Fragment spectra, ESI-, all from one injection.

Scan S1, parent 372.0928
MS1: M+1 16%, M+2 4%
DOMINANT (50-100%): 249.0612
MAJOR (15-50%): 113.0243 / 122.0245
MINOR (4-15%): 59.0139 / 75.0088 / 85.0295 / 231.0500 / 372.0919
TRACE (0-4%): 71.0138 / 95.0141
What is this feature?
Composition C15H18NO10-; not identified further. Likely class: Organooxygen compounds. Estimated probability 1.00. Elutes at 1.5 min. Collision energy 30.
Assigned peaks: m/z 372.0919 C15H18NO10- (precursor) | m/z 249.0612 C9H13O8- (C6H5NO2 lost) | m/z 231.0500 C9H11O7- (C6H7NO3 lost) | m/z 122.0245 C6H4NO2- | m/z 113.0243 C5H5O3- | m/z 85.0295 C4H5O2- | m/z 75.0088 C2H3O3- | m/z 59.0139 C2H3O2-

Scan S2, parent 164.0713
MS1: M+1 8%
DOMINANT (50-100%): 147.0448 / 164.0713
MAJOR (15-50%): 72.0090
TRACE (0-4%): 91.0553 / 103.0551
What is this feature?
Composition C9H10NO2-; not identified further. Likely class: Carboxylic acids and derivatives. May be an in-source fragment. Estimated probability 1.00. Elutes at 1.8 min. Collision energy 30.
Assigned peaks: m/z 164.0713 C9H10NO2- (precursor) | m/z 147.0448 C9H7O2- (NH3 lost) | m/z 72.0090 C2H2NO2- (C7H8 lost)

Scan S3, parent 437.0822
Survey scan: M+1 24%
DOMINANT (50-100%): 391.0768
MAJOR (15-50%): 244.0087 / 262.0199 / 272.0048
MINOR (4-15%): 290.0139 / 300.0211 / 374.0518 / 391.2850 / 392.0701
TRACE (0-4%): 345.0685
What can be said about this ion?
Formula only (level 4): ion C18H17N2O11-; adduct uncertain. Elutes at 1.8 min. Collision energy 30.
Assigned peaks: m/z 391.0768 C17H15N2O9- (CH2O2 lost) | m/z 374.0518 C17H12NO9- (CH5NO2 lost) | m/z 290.0139 C9H8NO10- (C9H9NO lost) | m/z 272.0048 C9H6NO9- (C9H11NO2 lost) | m/z 262.0199 C8H8NO9- (C10H9NO2 lost) | m/z 244.0087 C8H6NO8- (C10H11NO3 lost)

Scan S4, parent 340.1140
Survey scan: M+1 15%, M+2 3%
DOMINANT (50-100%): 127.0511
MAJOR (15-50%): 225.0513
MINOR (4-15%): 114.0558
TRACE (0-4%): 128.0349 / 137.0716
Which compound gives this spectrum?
C14H18N3O7-; most likely C14H19N3O7 as [M-H]-. No structure assigned. Estimated probability 0.99. Elutes at 1.9 min. Collision energy 30.
Assigned peaks: m/z 225.0513 C9H9N2O5- (C5H9NO2 lost) | m/z 127.0511 C5H7N2O2- | m/z 114.0558 C5H8NO2-
Chance of each structure for C14H19N3O7 [M-H]-: O=C(O)CC(NC(=O)C1CCC(=O)N1)C(=O)N1CCCC1C(=O)O (in silico): 23% | something else: 77%

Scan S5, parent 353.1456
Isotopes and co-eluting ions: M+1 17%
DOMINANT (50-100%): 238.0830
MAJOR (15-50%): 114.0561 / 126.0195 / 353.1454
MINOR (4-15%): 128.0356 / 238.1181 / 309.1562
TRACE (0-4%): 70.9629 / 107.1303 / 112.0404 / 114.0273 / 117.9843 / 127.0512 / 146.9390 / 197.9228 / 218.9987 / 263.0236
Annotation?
Composition C15H21N4O6-; not identified further. Likely class: Polypeptides. Estimated probability 0.99. Elutes at 1.9 min. Collision energy 30.
Assigned peaks: m/z 353.1454 C15H21N4O6- (precursor) | m/z 309.1562 C14H21N4O4- (CO2 lost) | m/z 238.0830 C10H12N3O4- (C5H9NO2 lost) | m/z 128.0356 C5H6NO3- | m/z 126.0195 C5H4NO3- | m/z 114.0561 C5H8NO2-

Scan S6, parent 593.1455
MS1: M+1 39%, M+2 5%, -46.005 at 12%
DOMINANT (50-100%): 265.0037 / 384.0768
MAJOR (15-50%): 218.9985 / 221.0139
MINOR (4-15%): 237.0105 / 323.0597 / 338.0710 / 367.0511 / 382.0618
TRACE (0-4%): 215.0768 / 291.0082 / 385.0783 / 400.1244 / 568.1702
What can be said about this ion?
Formula only (level 4): ion C23H28ClF2N4O10-; adduct uncertain. Elutes at 1.8 min. Collision energy 30.
Assigned peaks: m/z 382.0618 C13H15ClF2N3O6- | m/z 367.0511 C13H14ClF2N2O6- | m/z 218.9985 C4H6ClF2N2O4-

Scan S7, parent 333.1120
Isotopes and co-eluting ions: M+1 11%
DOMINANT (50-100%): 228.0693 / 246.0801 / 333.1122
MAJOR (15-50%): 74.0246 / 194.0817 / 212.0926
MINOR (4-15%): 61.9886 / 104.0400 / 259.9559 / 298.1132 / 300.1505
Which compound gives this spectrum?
C13H21N2O6S-; most likely C13H22N2O6S as [M-H]-. No structure assigned. Likely class: Carboxylic acids and derivatives. Estimated probability 0.95. Elutes at 1.8 min. Collision energy 30.
Assigned peaks: m/z 333.1122 C13H21N2O6S- (precursor) | m/z 246.0801 C10H16NO4S- (C3H5NO2 lost) | m/z 228.0693 C10H14NO3S- (C3H7NO3 lost) | m/z 212.0926 C10H14NO4- (C3H7NO2S lost) | m/z 194.0817 C10H12NO3- (C3H9NO3S lost) | m/z 74.0246 C2H4NO2-

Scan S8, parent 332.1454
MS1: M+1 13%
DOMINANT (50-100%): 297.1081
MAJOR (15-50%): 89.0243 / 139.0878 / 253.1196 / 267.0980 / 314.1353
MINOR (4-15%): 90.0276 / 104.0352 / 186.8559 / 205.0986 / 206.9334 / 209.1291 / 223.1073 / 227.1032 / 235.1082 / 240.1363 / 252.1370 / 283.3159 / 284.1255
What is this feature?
C13H22N3O7-; most likely C13H23N3O7 as [M-H]-. No structure assigned. Likely class: Polypeptides. Estimated probability 0.97. Elutes at 1.7 min. Collision energy 30.
Assigned peaks: m/z 314.1353 C13H20N3O6- (H2O lost) | m/z 297.1081 C13H17N2O6- (H2O + NH3 lost) | m/z 284.1255 C12H18N3O5- (CH4O2 lost) | m/z 267.0980 C12H15N2O5- (CH7NO2 lost) | m/z 253.1196 C12H17N2O4- (CH5NO3 lost) | m/z 235.1082 C12H15N2O3- (CH7NO4 lost) | m/z 227.1032 C10H15N2O4- (C3H7NO3 lost) | m/z 209.1291 C11H17N2O2- (C2H5NO5 lost) | m/z 205.0986 C11H13N2O2- (C2H9NO5 lost) | m/z 139.0878 C7H11N2O- (C6H11NO6 lost) | m/z 104.0352 C3H6NO3- | m/z 89.0243 C3H5O3-
Chance of each structure for C13H23N3O7 [M-H]-: Asp-Leu-Ser, CC(C)CC(NC(=O)C(N)CC(=O)O)C(=O)NC(CO)C(=O)O: 21% | Asp-Ile-Ser, CCC(C)C(NC(=O)C(N)CC(=O)O)C(=O)NC(CO)C(=O)O: 11% | something else: 68%

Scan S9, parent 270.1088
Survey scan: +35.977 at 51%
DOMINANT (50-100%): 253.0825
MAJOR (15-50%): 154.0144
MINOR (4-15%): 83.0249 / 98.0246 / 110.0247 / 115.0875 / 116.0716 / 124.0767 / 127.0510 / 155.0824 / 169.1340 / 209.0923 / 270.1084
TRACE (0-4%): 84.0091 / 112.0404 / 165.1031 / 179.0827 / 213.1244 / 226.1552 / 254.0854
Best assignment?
Best ion formula, uncertain: C11H16N3O5-. Estimated probability 0.83. Elutes at 1.8 min. Collision energy 30.
Assigned peaks: m/z 270.1084 C11H16N3O5- (precursor) | m/z 253.0825 C11H13N2O5- (NH3 lost) | m/z 209.0923 C10H13N2O3- (CH3NO2 lost) | m/z 155.0824 C7H11N2O2- (C4H5NO3 lost) | m/z 154.0144 C6H4NO4- (C5H12N2O lost) | m/z 127.0510 C5H7N2O2- (C6H9NO3 lost) | m/z 124.0767 C7H10NO- (C4H6N2O4 lost) | m/z 116.0716 C5H10NO2- (C6H6N2O3 lost) | m/z 115.0875 C5H11N2O- (C6H5NO4 lost) | m/z 110.0247 C5H4NO2- (C6H12N2O3 lost) | m/z 98.0246 C4H4NO2- (C7H12N2O3 lost) | m/z 83.0249 C3H3N2O- (C8H13NO4 lost)

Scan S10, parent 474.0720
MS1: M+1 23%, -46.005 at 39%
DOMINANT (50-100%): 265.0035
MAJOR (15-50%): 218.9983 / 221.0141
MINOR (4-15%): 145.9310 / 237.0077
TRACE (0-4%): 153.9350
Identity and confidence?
Not annotated. Elutes at 1.8 min. Collision energy 30.

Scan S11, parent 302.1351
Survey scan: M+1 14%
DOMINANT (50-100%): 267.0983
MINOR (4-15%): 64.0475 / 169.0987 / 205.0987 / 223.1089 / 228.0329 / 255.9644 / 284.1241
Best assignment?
C12H20N3O6-; most likely C12H21N3O6 as [M-H]-. No structure assigned. Likely class: Polypeptides. Estimated probability 0.96. Elutes at 2.3 min. Collision energy 30.
Assigned peaks: m/z 284.1241 C12H18N3O5- (H2O lost) | m/z 267.0983 C12H15N2O5- (H2O + NH3 lost) | m/z 223.1089 C11H15N2O3- (CH5NO3 lost) | m/z 205.0987 C11H13N2O2- (CH7NO4 lost) | m/z 169.0987 C8H13N2O2- (C4H7NO4 lost)
Chance of each structure for C12H21N3O6 [M-H]-: Asp-Gly-Leu, CC(C)CC(NC(=O)CNC(=O)C(N)CC(=O)O)C(=O)O: 18% | Asp-Gly-Ile, CCC(C)C(NC(=O)CNC(=O)C(N)CC(=O)O)C(=O)O: 8% | something else: 74%

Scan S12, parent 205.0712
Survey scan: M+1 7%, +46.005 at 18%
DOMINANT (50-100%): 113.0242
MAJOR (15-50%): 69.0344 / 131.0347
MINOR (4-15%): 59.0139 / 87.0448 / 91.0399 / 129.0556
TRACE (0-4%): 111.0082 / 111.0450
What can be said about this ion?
Composition C8H13O6-; not identified further. Estimated probability 1.00. Elutes at 1.8 min. Collision energy 30.
Assigned peaks: m/z 131.0347 C5H7O4- (C3H6O2 lost) | m/z 129.0556 C6H9O3- (C2H4O3 lost) | m/z 113.0242 C5H5O3- (C3H8O3 lost) | m/z 91.0399 C3H7O3- (C5H6O3 lost) | m/z 87.0448 C4H7O2- (C4H6O4 lost) | m/z 69.0344 C4H5O- (C4H8O5 lost) | m/z 59.0139 C2H3O2- (C6H10O4 lost)

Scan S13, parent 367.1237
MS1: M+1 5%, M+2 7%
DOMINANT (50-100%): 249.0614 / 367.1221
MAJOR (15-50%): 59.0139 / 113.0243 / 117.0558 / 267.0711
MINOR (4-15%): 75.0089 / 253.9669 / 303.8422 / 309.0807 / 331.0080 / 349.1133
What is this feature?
Composition C14H23O11-; not identified further. Estimated probability 0.99. Elutes at 1.8 min. Collision energy 30.
Assigned peaks: m/z 367.1221 C14H23O11- (precursor) | m/z 349.1133 C14H21O10- (H2O lost) | m/z 267.0711 C9H15O9- (C5H8O2 lost) | m/z 249.0614 C9H13O8- (C5H10O3 lost) | m/z 117.0558 C5H9O3- | m/z 113.0243 C5H5O3- | m/z 75.0089 C2H3O3- | m/z 59.0139 C2H3O2-

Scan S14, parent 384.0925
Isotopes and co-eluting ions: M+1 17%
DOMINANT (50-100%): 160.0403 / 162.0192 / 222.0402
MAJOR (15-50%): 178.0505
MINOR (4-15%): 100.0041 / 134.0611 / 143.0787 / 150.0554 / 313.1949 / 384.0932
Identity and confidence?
C16H18NO10-; most likely C16H19NO10 as [M-H]-. No structure assigned. Estimated probability 0.99. Elutes at 1.5 min. Collision energy 30.
Assigned peaks: m/z 384.0932 C16H18NO10- (precursor) | m/z 222.0402 C10H8NO5- (C6H10O5 lost) | m/z 178.0505 C9H8NO3- | m/z 160.0403 C9H6NO2- | m/z 150.0554 C8H8NO2- | m/z 134.0611 C8H8NO- | m/z 100.0041 C3H2NO3-
Chance of each structure for C16H19NO10 [M-H]-: Zeanoside C, O=C(O)CC1(O)C(=O)Nc2c(OC3OC(CO)C(O)C(O)C3O)cccc21: 24% | O=C(O)CC1(O)C(=O)Nc2ccc(OC3OC(CO)C(O)C(O)C3O)cc21: 9% | something else: 67%

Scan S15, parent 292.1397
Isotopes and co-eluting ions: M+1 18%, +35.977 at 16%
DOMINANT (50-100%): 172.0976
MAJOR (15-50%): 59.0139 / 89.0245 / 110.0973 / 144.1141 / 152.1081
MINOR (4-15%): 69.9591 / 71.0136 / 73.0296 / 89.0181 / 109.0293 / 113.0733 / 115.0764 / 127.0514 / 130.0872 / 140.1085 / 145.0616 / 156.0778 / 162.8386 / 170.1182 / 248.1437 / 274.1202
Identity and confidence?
C12H22NO7-; most likely C12H23NO7 as [M-H]-. No structure assigned. Likely class: Carboxylic acids and derivatives. Estimated probability 0.97. Elutes at 1.5 min. Collision energy 30.
Assigned peaks: m/z 172.0976 C8H14NO3- (C4H8O4 lost) | m/z 170.1182 C9H16NO2- (C3H6O5 lost) | m/z 152.1081 C9H14NO- (C3H8O6 lost) | m/z 140.1085 C8H14NO- (C4H8O6 lost) | m/z 130.0872 C6H12NO2- (C6H10O5 lost) | m/z 115.0764 C6H11O2- (C6H11NO5 lost) | m/z 110.0973 C7H12N- (C5H10O7 lost) | m/z 109.0293 C6H5O2- (C6H17NO5 lost) | m/z 89.0245 C3H5O3- | m/z 73.0296 C3H5O2- | m/z 71.0136 C3H3O2- | m/z 59.0139 C2H3O2-
Chance of each structure for C12H23NO7 [M-H]-: CC(C)CC(NC(C=O)C(O)C(O)C(O)CO)C(=O)O: 30% | CCC(C)C(NC(C=O)C(O)C(O)C(O)CO)C(=O)O (in silico): 7% | something else: 63%

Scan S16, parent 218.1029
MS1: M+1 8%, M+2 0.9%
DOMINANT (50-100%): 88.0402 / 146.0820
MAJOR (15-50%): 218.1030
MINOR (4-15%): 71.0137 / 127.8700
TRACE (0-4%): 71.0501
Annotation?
Best structure, with high confidence: pantothenic acid, CC(C)(CO)C(O)C(=O)NCCC(=O)O (C9H17NO5, [M-H]-). Likely class: Organooxygen compounds. Estimated probability 0.97. Elutes at 2.3 min. Collision energy 30.
Assigned peaks: m/z 218.1030 C9H16NO5- (precursor) | m/z 146.0820 C6H12NO3- (C3H4O2 lost) | m/z 88.0402 C3H6NO2- (C6H10O3 lost) | m/z 71.0137 C3H3O2- (C6H13NO3 lost)
Chance of each structure for C9H17NO5 [M-H]-: pantothenic acid, CC(C)(CO)C(O)C(=O)NCCC(=O)O: 97% | something else: 3%

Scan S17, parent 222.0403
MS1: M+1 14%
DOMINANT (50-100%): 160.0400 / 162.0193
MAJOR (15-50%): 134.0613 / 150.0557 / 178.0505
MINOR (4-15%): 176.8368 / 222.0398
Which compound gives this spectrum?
Composition C10H8NO5-; not identified further. Likely class: Indoles and derivatives. Estimated probability 1.00. Elutes at 1.7 min. Collision energy 30.
Assigned peaks: m/z 222.0398 C10H8NO5- (precursor) | m/z 178.0505 C9H8NO3- (CO2 lost) | m/z 160.0400 C9H6NO2- (CH2O3 lost) | m/z 150.0557 C8H8NO2- (C2O3 lost) | m/z 134.0613 C8H8NO- (C2O4 lost)

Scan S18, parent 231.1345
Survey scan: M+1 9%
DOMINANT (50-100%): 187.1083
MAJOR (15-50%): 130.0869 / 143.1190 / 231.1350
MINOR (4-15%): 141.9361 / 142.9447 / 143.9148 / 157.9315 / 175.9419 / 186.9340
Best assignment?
C10H19N2O4-; most likely C10H20N2O4 as [M-H]-. No structure assigned. Likely class: Carboxylic acids and derivatives. Estimated probability 1.00. Elutes at 2.1 min. Collision energy 30.
Assigned peaks: m/z 231.1350 C10H19N2O4- (precursor) | m/z 187.1083 C8H15N2O3- (C2H4O lost) | m/z 143.1190 C7H15N2O- (C3H4O3 lost) | m/z 130.0869 C6H12NO2- (C4H7NO2 lost)
Chance of each structure for C10H20N2O4 [M-H]-: Threonylleucine, CC(C)CC(NC(=O)C(N)C(C)O)C(=O)O: 24% | Thr-Ile, CCC(C)C(NC(=O)C(N)C(C)O)C(=O)O: 13% | something else: 63%

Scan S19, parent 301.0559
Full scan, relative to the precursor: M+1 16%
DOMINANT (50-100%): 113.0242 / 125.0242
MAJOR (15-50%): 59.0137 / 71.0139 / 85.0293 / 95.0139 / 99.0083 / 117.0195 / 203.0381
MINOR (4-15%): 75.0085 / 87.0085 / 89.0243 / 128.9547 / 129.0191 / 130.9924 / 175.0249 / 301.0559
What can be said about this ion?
C12H13O9-; most likely C12H14O9 as [M-H]-. No structure assigned. Likely class: Organooxygen compounds. Estimated probability 0.97. Elutes at 1.7 min. Collision energy 30.
Assigned peaks: m/z 301.0559 C12H13O9- (precursor) | m/z 175.0249 C6H7O6- (C6H6O3 lost) | m/z 129.0191 C5H5O4- (C7H8O5 lost) | m/z 125.0242 C6H5O3- (C6H8O6 lost) | m/z 117.0195 C4H5O4- (C8H8O5 lost) | m/z 113.0242 C5H5O3- (C7H8O6 lost) | m/z 99.0083 C4H3O3- | m/z 95.0139 C5H3O2- | m/z 89.0243 C3H5O3- | m/z 87.0085 C3H3O3- | m/z 85.0293 C4H5O2- | m/z 75.0085 C2H3O3- | m/z 71.0139 C3H3O2- | m/z 59.0137 C2H3O2-
Chance of each structure for C12H14O9 [M-H]-: O=C(O)C1OC(Oc2ccc(O)cc2O)C(O)C(O)C1O: 11% | O=C(O)C1OC(Oc2cc(O)cc(O)c2)C(O)C(O)C1O: 8% | Cc1occc(=O)c1OC1OC(C(=O)O)C(O)C(O)C1O (in silico): 3% | something else: 78%

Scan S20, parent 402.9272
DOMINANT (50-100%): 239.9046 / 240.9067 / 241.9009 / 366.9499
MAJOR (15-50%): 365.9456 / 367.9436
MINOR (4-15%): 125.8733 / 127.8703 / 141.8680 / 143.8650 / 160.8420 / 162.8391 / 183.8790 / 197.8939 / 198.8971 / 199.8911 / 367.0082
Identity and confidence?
No confident match or formula. Elutes at 1.6 min. Collision energy 30.

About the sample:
Source: Mus musculus
Mass spectrometer: Thermo Orbitrap Exploris 120
Study design: Young mice were gavaged with sodium fluoride at low or high dose or with saline for 8 weeks to test how fluoride affects the intestinal barrier and gut microbiota. Ileal contents were profiled by untargeted metabolomics to link metabolite changes to barrier and cytoskeleton effects.
Treatment: sodium fluoride (gavage)
Time: 8 weeks
Dose: 12 mg/kg
Extract: 80% methanol-water
Strain: C57BL/6J
Material: ileal contents
Dataset: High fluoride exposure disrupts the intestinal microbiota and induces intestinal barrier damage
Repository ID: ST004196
